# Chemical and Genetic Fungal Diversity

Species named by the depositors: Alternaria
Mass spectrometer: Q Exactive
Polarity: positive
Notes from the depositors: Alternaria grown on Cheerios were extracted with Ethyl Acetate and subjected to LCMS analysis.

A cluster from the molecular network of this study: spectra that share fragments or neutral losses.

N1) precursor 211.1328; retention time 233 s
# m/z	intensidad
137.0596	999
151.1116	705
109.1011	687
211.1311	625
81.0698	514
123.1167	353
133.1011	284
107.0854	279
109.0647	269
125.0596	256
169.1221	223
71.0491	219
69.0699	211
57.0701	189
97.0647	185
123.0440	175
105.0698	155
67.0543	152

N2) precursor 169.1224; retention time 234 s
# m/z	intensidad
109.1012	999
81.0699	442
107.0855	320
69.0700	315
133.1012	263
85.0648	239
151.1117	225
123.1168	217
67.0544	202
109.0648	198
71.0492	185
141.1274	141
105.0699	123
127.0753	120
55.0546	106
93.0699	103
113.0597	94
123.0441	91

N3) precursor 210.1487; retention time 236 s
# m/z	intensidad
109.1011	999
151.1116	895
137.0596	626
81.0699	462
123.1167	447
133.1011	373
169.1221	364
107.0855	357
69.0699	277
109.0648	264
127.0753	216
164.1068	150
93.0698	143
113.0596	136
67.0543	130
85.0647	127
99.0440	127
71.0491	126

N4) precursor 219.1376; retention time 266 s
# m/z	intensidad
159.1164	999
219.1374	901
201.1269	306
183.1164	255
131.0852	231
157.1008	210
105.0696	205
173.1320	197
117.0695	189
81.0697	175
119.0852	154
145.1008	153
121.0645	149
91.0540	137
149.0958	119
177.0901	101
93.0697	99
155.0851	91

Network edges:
N1 vs N3: delta m/z 0.9841, +O -HN
N3 vs N2: delta m/z 41.0263, +C2H3N
N4 vs N2: delta m/z 50.0152, +C4H2

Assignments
N1: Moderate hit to Jasmonic acid, CCC=CCC1C(=O)CCC1CC(=O)O; C12H18O3 as [M+H]+. The formula is firmer than the structure. Class: Lipids and lipid-like molecules > Fatty Acyls.
N3: Tentative composition C12H20NO2+.
N2: C10H17O2+; most likely C10H16O2 as [M+H]+. No structure assigned.
N4: Ion formula C14H19O2+; adduct and structure open.
